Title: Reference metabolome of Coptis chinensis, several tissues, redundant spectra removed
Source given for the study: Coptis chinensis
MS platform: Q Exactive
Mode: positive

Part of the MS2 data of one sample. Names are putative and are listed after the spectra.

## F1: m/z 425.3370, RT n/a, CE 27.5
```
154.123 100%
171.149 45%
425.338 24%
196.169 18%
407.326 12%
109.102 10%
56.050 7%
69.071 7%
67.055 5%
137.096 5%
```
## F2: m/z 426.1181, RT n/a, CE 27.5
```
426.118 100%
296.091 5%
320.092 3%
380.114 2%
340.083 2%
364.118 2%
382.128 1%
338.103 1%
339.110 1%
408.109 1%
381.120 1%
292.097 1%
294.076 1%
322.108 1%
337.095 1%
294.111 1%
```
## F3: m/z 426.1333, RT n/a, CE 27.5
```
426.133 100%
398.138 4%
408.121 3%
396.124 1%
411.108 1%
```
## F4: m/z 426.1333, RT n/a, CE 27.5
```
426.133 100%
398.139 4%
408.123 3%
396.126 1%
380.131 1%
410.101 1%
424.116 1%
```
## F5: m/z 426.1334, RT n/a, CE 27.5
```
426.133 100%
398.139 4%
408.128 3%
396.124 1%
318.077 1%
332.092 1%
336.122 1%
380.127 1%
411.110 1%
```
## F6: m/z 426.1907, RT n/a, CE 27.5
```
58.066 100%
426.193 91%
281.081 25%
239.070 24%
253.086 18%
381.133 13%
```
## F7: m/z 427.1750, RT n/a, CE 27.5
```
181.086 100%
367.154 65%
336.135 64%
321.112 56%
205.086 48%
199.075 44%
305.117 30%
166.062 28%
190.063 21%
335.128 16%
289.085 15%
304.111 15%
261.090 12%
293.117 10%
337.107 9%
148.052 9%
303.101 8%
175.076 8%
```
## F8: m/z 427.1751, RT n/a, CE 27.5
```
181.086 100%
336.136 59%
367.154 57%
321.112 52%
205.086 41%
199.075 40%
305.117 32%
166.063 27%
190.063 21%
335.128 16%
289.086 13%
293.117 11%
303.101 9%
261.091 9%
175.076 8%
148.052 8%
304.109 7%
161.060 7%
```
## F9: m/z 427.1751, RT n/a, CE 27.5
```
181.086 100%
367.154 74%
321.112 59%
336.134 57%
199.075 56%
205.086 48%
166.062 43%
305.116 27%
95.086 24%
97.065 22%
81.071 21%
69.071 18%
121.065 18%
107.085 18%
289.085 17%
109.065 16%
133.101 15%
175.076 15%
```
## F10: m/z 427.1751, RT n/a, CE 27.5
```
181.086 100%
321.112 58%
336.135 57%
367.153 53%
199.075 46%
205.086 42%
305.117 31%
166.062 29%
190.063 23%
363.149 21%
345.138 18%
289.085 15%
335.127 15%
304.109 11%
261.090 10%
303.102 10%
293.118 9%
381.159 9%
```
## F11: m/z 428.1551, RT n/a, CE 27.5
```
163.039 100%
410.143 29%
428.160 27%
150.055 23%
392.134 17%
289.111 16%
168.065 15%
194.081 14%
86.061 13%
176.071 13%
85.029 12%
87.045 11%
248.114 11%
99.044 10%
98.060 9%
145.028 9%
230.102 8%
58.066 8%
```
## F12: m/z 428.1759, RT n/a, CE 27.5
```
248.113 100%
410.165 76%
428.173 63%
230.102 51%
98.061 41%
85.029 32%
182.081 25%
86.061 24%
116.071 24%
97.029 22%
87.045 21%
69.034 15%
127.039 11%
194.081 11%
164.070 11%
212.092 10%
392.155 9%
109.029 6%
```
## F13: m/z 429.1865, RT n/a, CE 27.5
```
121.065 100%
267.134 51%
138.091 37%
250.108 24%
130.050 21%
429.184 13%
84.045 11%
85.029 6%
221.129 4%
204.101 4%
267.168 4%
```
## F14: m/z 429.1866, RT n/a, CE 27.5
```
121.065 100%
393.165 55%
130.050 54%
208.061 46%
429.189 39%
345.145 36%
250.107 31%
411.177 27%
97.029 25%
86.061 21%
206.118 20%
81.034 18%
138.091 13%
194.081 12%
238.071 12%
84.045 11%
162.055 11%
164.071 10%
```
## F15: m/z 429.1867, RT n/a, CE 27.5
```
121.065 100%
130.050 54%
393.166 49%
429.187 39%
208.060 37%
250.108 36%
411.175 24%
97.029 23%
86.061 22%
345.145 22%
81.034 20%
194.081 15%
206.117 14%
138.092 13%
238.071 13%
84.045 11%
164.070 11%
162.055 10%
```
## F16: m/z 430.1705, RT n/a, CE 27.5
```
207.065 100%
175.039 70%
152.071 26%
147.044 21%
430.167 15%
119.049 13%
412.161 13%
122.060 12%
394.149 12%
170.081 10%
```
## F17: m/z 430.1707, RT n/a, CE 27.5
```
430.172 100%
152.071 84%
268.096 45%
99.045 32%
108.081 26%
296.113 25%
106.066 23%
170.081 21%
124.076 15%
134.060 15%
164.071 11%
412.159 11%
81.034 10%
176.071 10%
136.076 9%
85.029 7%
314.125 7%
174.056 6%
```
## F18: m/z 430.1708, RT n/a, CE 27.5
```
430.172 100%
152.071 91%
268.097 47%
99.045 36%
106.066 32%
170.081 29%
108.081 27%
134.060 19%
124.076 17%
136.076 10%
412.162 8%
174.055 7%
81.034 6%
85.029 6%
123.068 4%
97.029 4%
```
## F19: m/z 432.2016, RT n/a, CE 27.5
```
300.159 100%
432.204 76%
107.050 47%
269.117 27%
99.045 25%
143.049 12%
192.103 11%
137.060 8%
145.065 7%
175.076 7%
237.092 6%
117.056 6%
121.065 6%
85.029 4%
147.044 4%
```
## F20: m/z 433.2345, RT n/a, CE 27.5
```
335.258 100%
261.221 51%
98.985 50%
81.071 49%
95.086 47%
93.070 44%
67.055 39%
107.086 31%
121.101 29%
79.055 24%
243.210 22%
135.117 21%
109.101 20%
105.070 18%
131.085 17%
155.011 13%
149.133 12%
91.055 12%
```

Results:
F1 (425.3370): C24H45N2O4+; most likely C24H44N2O4 as [M+H]+. No structure assigned.
Assigned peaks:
- m/z 425.338 precursor
- m/z 407.326 C24H43N2O3+ loss of H2O
- m/z 196.169 C12H22NO+
- m/z 171.149 C9H19N2O+
- m/z 154.123 C9H16NO+
- m/z 137.096 C9H13O+
- m/z 109.102 C8H13+
- m/z 69.071 C5H9+
- m/z 67.055 C5H7+
- m/z 56.050 C3H6N+
F2 (426.1181): Ion formula C22H20NO8+; adduct and structure open.
Assigned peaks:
- m/z 426.118 precursor
- m/z 408.109 C22H18NO7+ loss of H2O
- m/z 382.128 C21H20NO6+ loss of CO2
- m/z 380.114 C21H18NO6+ loss of CH2O2
- m/z 364.118 C21H18NO5+ loss of CH2O3
- m/z 339.110 C19H17NO5+•
- m/z 338.103 C19H16NO5+ loss of C3H4O3
- m/z 337.095 C19H15NO5+•
- m/z 322.108 C19H16NO4+ loss of C3H4O4
- m/z 320.092 C19H14NO4+ loss of C3H6O4
- m/z 296.091 C17H14NO4+ loss of C5H6O4
- m/z 294.076 C17H12NO4+ loss of C5H8O4
- m/z 292.097 C18H14NO3+ loss of C4H6O5
F3 (426.1333): Ion formula C26H20NO5+; adduct and structure open.
Assigned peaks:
- m/z 426.133 precursor
- m/z 398.138 C25H20NO4+ loss of CO
- m/z 396.124 C25H18NO4+ loss of CH2O
F4 (426.1333): Ion formula C26H20NO5+; adduct and structure open.
Assigned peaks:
- m/z 426.133 precursor
- m/z 410.101 C25H16NO5+ loss of CH4
- m/z 408.123 C26H18NO4+ loss of H2O
- m/z 398.139 C25H20NO4+ loss of CO
F5 (426.1334): Ion formula C26H20NO5+; adduct and structure open.
Assigned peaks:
- m/z 426.133 precursor
- m/z 411.110 C25H17NO5+•
- m/z 398.139 C25H20NO4+ loss of CO
- m/z 396.124 C25H18NO4+ loss of CH2O
- m/z 380.127 C25H18NO3+ loss of CH2O2
- m/z 332.092 C20H14NO4+ loss of C6H6O
- m/z 318.077 C19H12NO4+ loss of C7H8O
F6 (426.1907): Unassigned.
F7 (427.1750): Ion formula C24H27O7+; adduct and structure open.
Assigned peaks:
- m/z 367.154 C22H23O5+ loss of C2H4O2
- m/z 337.107 C20H17O5+ loss of C4H10O2
- m/z 336.135 C21H20O4+•
- m/z 335.128 C21H19O4+ loss of C3H8O3
- m/z 321.112 C20H17O4+ loss of C4H10O3
- m/z 305.117 C20H17O3+ loss of C4H10O4
- m/z 304.111 C20H16O3+•
- m/z 293.117 C19H17O3+ loss of C5H10O4
- m/z 261.090 C18H13O2+ loss of C6H14O5
- m/z 205.086 C12H13O3+
- m/z 199.075 C13H11O2+
- m/z 190.063 C11H10O3+•
- m/z 181.086 C10H13O3+
- m/z 175.076 C11H11O2+
- m/z 166.062 C9H10O3+•
F8 (427.1751): Ion formula C24H27O7+; adduct and structure open.
Assigned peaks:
- m/z 367.154 C22H23O5+ loss of C2H4O2
- m/z 336.136 C21H20O4+•
- m/z 335.128 C21H19O4+ loss of C3H8O3
- m/z 321.112 C20H17O4+ loss of C4H10O3
- m/z 305.117 C20H17O3+ loss of C4H10O4
- m/z 293.117 C19H17O3+ loss of C5H10O4
- m/z 261.091 C18H13O2+ loss of C6H14O5
- m/z 205.086 C12H13O3+
- m/z 199.075 C13H11O2+
- m/z 190.063 C11H10O3+•
- m/z 181.086 C10H13O3+
- m/z 175.076 C11H11O2+
- m/z 166.063 C9H10O3+•
- m/z 161.060 C10H9O2+
F9 (427.1751): Ion formula C24H27O7+; adduct and structure open.
Assigned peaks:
- m/z 367.154 C22H23O5+ loss of C2H4O2
- m/z 321.112 C20H17O4+ loss of C4H10O3
- m/z 305.116 C20H17O3+ loss of C4H10O4
- m/z 205.086 C12H13O3+
- m/z 199.075 C13H11O2+
- m/z 181.086 C10H13O3+
- m/z 175.076 C11H11O2+
- m/z 166.062 C9H10O3+•
- m/z 133.101 C10H13+
- m/z 121.065 C8H9O+
- m/z 109.065 C7H9O+
- m/z 107.085 C8H11+
- m/z 97.065 C6H9O+
- m/z 95.086 C7H11+
- m/z 81.071 C6H9+
- m/z 69.071 C5H9+
F10 (427.1751): Ion formula C24H27O7+; adduct and structure open.
Assigned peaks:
- m/z 367.153 C22H23O5+ loss of C2H4O2
- m/z 336.135 C21H20O4+•
- m/z 335.127 C21H19O4+ loss of C3H8O3
- m/z 321.112 C20H17O4+ loss of C4H10O3
- m/z 305.117 C20H17O3+ loss of C4H10O4
- m/z 304.109 C20H16O3+•
- m/z 293.118 C19H17O3+ loss of C5H10O4
- m/z 261.090 C18H13O2+ loss of C6H14O5
- m/z 205.086 C12H13O3+
- m/z 199.075 C13H11O2+
- m/z 190.063 C11H10O3+•
- m/z 181.086 C10H13O3+
- m/z 166.062 C9H10O3+•
F11 (428.1551): C19H26NO10+; most likely C19H25NO10 as [M+H]+. No structure assigned.
Assigned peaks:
- m/z 428.160 precursor
- m/z 392.134 C19H22NO8+ loss of 2 H2O
- m/z 248.114 C10H18NO6+ loss of C9H8O4
- m/z 230.102 C10H16NO5+ loss of C9H10O5
- m/z 194.081 C10H12NO3+
- m/z 176.071 C10H10NO2+
- m/z 168.065 C8H10NO3+
- m/z 163.039 C9H7O3+
- m/z 150.055 C8H8NO2+
- m/z 145.028 C9H5O2+
- m/z 99.044 C5H7O2+
- m/z 98.060 C5H8NO+
- m/z 87.045 C4H7O2+
- m/z 86.061 C4H8NO+
- m/z 85.029 C4H5O2+
- m/z 58.066 C3H8N+
F12 (428.1759): Not annotated.
F13 (429.1865): C19H29N2O9+; most likely C19H28N2O9 as [M+H]+. No structure assigned.
Structure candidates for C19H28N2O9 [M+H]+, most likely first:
- NC(CCC(=O)NCCc1ccc(OC2OC(CO)C(O)C(O)C2O)cc1)C(=O)O (in silico) (0.18)
- NC(=O)CCC(NCCc1ccc(OC2OC(CO)C(O)C(O)C2O)cc1)C(=O)O (in silico) (0.04)
- none of these (0.78)
Assigned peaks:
- m/z 429.184 precursor
- m/z 267.134 C13H19N2O4+ loss of C6H10O5
- m/z 250.108 C13H16NO4+ loss of C6H13NO5
- m/z 221.129 C12H17N2O2+
- m/z 204.101 C12H14NO2+
- m/z 138.091 C8H12NO+
- m/z 130.050 C5H8NO3+
- m/z 121.065 C8H9O+
- m/z 85.029 C4H5O2+
- m/z 84.045 C4H6NO+
F14 (429.1866): C19H29N2O9+; most likely C19H28N2O9 as [M+H]+. No structure assigned.
Assigned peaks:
- m/z 429.189 precursor
- m/z 411.177 C19H27N2O8+ loss of H2O
- m/z 393.165 C19H25N2O7+ loss of 2 H2O
- m/z 345.145 C18H21N2O5+ loss of CH8O4
- m/z 250.107 C13H16NO4+ loss of C6H13NO5
- m/z 238.071 C11H12NO5+ loss of C8H17NO4
- m/z 208.061 C10H10NO4+
- m/z 206.118 C12H16NO2+
- m/z 194.081 C10H12NO3+
- m/z 164.071 C9H10NO2+
- m/z 162.055 C9H8NO2+
- m/z 138.091 C8H12NO+
- m/z 130.050 C5H8NO3+
- m/z 121.065 C8H9O+
- m/z 97.029 C5H5O2+
- m/z 86.061 C4H8NO+
- m/z 84.045 C4H6NO+
- m/z 81.034 C5H5O+
F15 (429.1867): C19H29N2O9+; most likely C19H28N2O9 as [M+H]+. No structure assigned.
Assigned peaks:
- m/z 429.187 precursor
- m/z 411.175 C19H27N2O8+ loss of H2O
- m/z 393.166 C19H25N2O7+ loss of 2 H2O
- m/z 345.145 C18H21N2O5+ loss of CH8O4
- m/z 250.108 C13H16NO4+ loss of C6H13NO5
- m/z 238.071 C11H12NO5+ loss of C8H17NO4
- m/z 208.060 C10H10NO4+
- m/z 206.117 C12H16NO2+
- m/z 194.081 C10H12NO3+
- m/z 164.070 C9H10NO2+
- m/z 162.055 C9H8NO2+
- m/z 138.092 C8H12NO+
- m/z 130.050 C5H8NO3+
- m/z 121.065 C8H9O+
- m/z 97.029 C5H5O2+
- m/z 86.061 C4H8NO+
- m/z 84.045 C4H6NO+
- m/z 81.034 C5H5O+
F16 (430.1705): Ion formula C19H28NO10+; adduct and structure open.
Assigned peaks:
- m/z 430.167 precursor
- m/z 412.161 C19H26NO9+ loss of H2O
- m/z 394.149 C19H24NO8+ loss of 2 H2O
- m/z 207.065 C11H11O4+
- m/z 175.039 C10H7O3+
- m/z 170.081 C8H12NO3+
- m/z 152.071 C8H10NO2+
- m/z 147.044 C9H7O2+
- m/z 122.060 C7H8NO+
- m/z 119.049 C8H7O+
F17 (430.1707): Ion formula C19H28NO10+; adduct and structure open.
Assigned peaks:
- m/z 430.172 precursor
- m/z 412.159 C19H26NO9+ loss of H2O
- m/z 296.113 C14H18NO6+ loss of C5H10O4
- m/z 268.096 C16H14NO3+ loss of C3H14O7
- m/z 176.071 C10H10NO2+
- m/z 174.056 C10H8NO2+
- m/z 170.081 C8H12NO3+
- m/z 164.071 C9H10NO2+
- m/z 152.071 C8H10NO2+
- m/z 136.076 C8H10NO+
- m/z 134.060 C8H8NO+
- m/z 124.076 C7H10NO+
- m/z 108.081 C7H10N+
- m/z 106.066 C7H8N+
- m/z 99.045 C5H7O2+
- m/z 85.029 C4H5O2+
- m/z 81.034 C5H5O+
F18 (430.1708): Ion formula C19H28NO10+; adduct and structure open.
Assigned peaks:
- m/z 430.172 precursor
- m/z 412.162 C19H26NO9+ loss of H2O
- m/z 268.097 C16H14NO3+ loss of C3H14O7
- m/z 174.055 C10H8NO2+
- m/z 170.081 C8H12NO3+
- m/z 152.071 C8H10NO2+
- m/z 136.076 C8H10NO+
- m/z 134.060 C8H8NO+
- m/z 124.076 C7H10NO+
- m/z 108.081 C7H10N+
- m/z 106.066 C7H8N+
- m/z 99.045 C5H7O2+
- m/z 97.029 C5H5O2+
- m/z 85.029 C4H5O2+
- m/z 81.034 C5H5O+
F19 (432.2016): Ion formula C23H30NO7+; adduct and structure open.
Assigned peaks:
- m/z 432.204 precursor
- m/z 300.159 C18H22NO3+ loss of C5H8O4
- m/z 269.117 C17H17O3+ loss of C6H13NO4
- m/z 237.092 C16H13O2+ loss of C7H17NO5
- m/z 192.103 C11H14NO2+
- m/z 175.076 C11H11O2+
- m/z 147.044 C9H7O2+
- m/z 145.065 C10H9O+
- m/z 143.049 C10H7O+
- m/z 137.060 C8H9O2+
- m/z 121.065 C8H9O+
- m/z 117.056 C5H9O3+
- m/z 107.050 C7H7O+
- m/z 99.045 C5H7O2+
- m/z 85.029 C4H5O2+
F20 (433.2345): C21H38O7P+; most likely C21H37O7P as [M+H]+. No structure assigned.
Assigned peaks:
- m/z 335.258 C21H35O3+ loss of H3PO4
- m/z 261.221 C18H29O+ loss of C3H9O6P
- m/z 243.210 C18H27+ loss of C3H11O7P
- m/z 155.011 C3H8O5P+
- m/z 149.133 C11H17+
- m/z 135.117 C10H15+
- m/z 131.085 C10H11+
- m/z 121.101 C9H13+
- m/z 109.101 C8H13+
- m/z 107.086 C8H11+
- m/z 105.070 C8H9+
- m/z 98.985 H4O4P+
- m/z 95.086 C7H11+
- m/z 93.070 C7H9+
- m/z 91.055 C7H7+
- m/z 81.071 C6H9+
- m/z 79.055 C6H7+
- m/z 67.055 C5H7+
